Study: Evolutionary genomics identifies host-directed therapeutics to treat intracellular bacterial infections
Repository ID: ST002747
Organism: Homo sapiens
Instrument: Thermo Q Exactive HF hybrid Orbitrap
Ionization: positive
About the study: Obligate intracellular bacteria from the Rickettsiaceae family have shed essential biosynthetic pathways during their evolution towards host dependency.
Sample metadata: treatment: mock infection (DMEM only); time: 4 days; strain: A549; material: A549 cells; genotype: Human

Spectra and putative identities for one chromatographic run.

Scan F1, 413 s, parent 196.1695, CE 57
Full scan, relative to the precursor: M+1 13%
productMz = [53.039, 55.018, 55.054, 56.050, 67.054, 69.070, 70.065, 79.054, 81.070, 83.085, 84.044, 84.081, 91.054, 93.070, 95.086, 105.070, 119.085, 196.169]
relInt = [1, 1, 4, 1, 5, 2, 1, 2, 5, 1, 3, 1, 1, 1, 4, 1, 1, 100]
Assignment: Likely formula C12H21NO ([M+H]+, ion C12H22NO+). Estimated probability 0.75.
Structure candidates for C12H21NO [M+H]+, most likely first: 5-[(E)-oct-1-enyl]pyrrolidin-2-one, CCCCCCC=CC1CCC(=O)N1: 17% | not listed: 83%
Peak formulas, by exact mass: 53.039 C4H5+ (loss of C8H17NO) | 55.018 C3H3O+ (loss of C9H19N) | 55.054 C4H7+ (loss of C8H15NO) | 56.050 C3H6N+ (loss of C9H16O) | 67.054 C5H7+ (loss of C7H15NO) | 69.070 C5H9+ (loss of C7H13NO) | 70.065 C4H8N+ (loss of C8H14O) | 79.054 C6H7+ (loss of C6H15NO) | 81.070 C6H9+ (loss of C6H13NO) | 83.085 C6H11+ (loss of C6H11NO) | 84.044 C4H6NO+ (loss of C8H16) | 84.081 C5H10N+ (loss of C7H12O) | 91.054 C7H7+ (loss of C5H15NO) | 93.070 C7H9+ (loss of C5H13NO) | 95.086 C7H11+ (loss of C5H11NO) | 105.070 C8H9+ (loss of C4H13NO) | 119.085 C9H11+ (loss of C3H11NO) | 196.169 precursor

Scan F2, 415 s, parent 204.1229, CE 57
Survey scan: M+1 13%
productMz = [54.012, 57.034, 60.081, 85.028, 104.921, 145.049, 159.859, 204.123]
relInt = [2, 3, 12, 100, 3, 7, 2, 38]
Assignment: Ion formula C9H18NO4+; adduct and structure open. Likely class: Carboxylic acids and derivatives. Estimated probability 1.00.
Peak formulas, by exact mass: 60.081 C3H10N+ (loss of C6H8O4) | 85.028 C4H5O2+ (loss of C5H13NO2) | 145.049 C6H9O4+ (loss of C3H9N) | 204.123 precursor

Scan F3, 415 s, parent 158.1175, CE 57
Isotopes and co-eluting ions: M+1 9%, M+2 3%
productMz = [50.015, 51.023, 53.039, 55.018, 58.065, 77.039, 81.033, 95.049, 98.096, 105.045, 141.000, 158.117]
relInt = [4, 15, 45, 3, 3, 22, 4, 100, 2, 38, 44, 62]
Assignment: Ion formula C8H16NO2+; adduct and structure open. Estimated probability 0.98.
Peak formulas, by exact mass: 51.023 C4H3+ (loss of C4H13NO2) | 53.039 C4H5+ (loss of C4H11NO2) | 77.039 C6H5+ (loss of C2H11NO2) | 81.033 C5H5O+ (loss of C3H11NO) | 95.049 C6H7O+ (loss of C2H9NO) | 158.117 precursor

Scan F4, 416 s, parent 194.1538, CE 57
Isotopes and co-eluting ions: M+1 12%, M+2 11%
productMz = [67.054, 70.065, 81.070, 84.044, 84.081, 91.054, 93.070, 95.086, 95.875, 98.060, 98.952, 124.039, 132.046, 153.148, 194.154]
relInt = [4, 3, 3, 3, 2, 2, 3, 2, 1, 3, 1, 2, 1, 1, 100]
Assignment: Ion formula C12H20NO+; adduct and structure open. Estimated probability 0.96.
Structure candidates for C12H19NO [M+H]+, most likely first: 1-azatricyclo[7.3.1.05,13]tridecan-2-one, O=C1CCC2CCCC3CCCN1C32: 14% | O=C1C2CCCCC2C2CCCCN12: 10% | not listed: 76%
Peak formulas, by exact mass: 67.054 C5H7+ (loss of C7H13NO) | 70.065 C4H8N+ (loss of C8H12O) | 81.070 C6H9+ (loss of C6H11NO) | 84.044 C4H6NO+ (loss of C8H14) | 84.081 C5H10N+ (loss of C7H10O) | 91.054 C7H7+ (loss of C5H13NO) | 93.070 C7H9+ (loss of C5H11NO) | 95.086 C7H11+ (loss of C5H9NO) | 98.060 C5H8NO+ (loss of C7H12) | 194.154 precursor

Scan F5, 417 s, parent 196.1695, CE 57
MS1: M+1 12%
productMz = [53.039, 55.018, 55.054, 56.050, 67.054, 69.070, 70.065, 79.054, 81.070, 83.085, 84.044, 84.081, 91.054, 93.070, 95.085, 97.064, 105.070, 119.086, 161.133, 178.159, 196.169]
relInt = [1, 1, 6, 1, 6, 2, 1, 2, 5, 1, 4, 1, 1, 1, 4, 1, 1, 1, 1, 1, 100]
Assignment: Likely formula C12H21NO ([M+H]+, ion C12H22NO+). Estimated probability 0.75.
Structure candidates for C12H21NO [M+H]+, most likely first: 5-[(E)-oct-1-enyl]pyrrolidin-2-one, CCCCCCC=CC1CCC(=O)N1: 16% | not listed: 84%
Peak formulas, by exact mass: 53.039 C4H5+ (loss of C8H17NO) | 55.018 C3H3O+ (loss of C9H19N) | 55.054 C4H7+ (loss of C8H15NO) | 56.050 C3H6N+ (loss of C9H16O) | 67.054 C5H7+ (loss of C7H15NO) | 69.070 C5H9+ (loss of C7H13NO) | 70.065 C4H8N+ (loss of C8H14O) | 79.054 C6H7+ (loss of C6H15NO) | 81.070 C6H9+ (loss of C6H13NO) | 83.085 C6H11+ (loss of C6H11NO) | 84.044 C4H6NO+ (loss of C8H16) | 84.081 C5H10N+ (loss of C7H12O) | 91.054 C7H7+ (loss of C5H15NO) | 93.070 C7H9+ (loss of C5H13NO) | 95.085 C7H11+ (loss of C5H11NO) | 97.064 C6H9O+ (loss of C6H13N) | 105.070 C8H9+ (loss of C4H13NO) | 119.086 C9H11+ (loss of C3H11NO) | 161.133 C12H17+ (loss of H2O + NH3) | 178.159 C12H20N+ (loss of H2O) | 196.169 precursor

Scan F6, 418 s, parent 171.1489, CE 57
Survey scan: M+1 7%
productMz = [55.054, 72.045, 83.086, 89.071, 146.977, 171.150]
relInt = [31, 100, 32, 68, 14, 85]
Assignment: Likely formula C9H18N2O ([M+H]+, ion C9H19N2O+). Estimated probability 0.98.
Structure candidates for C9H18N2O [M+H]+, most likely first: 3-Cyclohexyl-1,1-dimethylurea, CN(C)C(=O)NC1CCCCC1: 26% | not listed: 74%
Peak formulas, by exact mass: 55.054 C4H7+ (loss of C5H12N2O) | 72.045 C3H6NO+ (loss of C6H13N) | 83.086 C6H11+ (loss of C3H8N2O) | 89.071 C3H9N2O+ (loss of C6H10) | 171.150 precursor

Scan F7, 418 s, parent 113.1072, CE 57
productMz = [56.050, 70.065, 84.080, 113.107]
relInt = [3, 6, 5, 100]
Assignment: Likely formula C6H12N2 ([M+H]+, ion C6H13N2+). Estimated probability 0.96.
Peak formulas, by exact mass: 56.050 C3H6N+ (loss of C3H7N) | 70.065 C4H8N+ (loss of C2H5N) | 84.080 C5H10N+ (loss of CH3N) | 113.107 precursor

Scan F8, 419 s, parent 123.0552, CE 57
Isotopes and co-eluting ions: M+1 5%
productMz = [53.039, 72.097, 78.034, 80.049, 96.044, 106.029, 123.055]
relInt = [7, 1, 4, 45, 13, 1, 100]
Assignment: Level 2: Nicotinamide | C6H6N2O | [M+H]+ | N=C(O)c1cccnc1. (Pyridines and derivatives).
Peak formulas, by exact mass: 53.039 C4H5+ (loss of C2H2N2O) | 78.034 C5H4N+ (loss of CH3NO) | 80.049 C5H6N+ (loss of HNCO) | 96.044 C5H6NO+ (loss of HCN) | 106.029 C6H4NO+ (loss of NH3) | 123.055 precursor
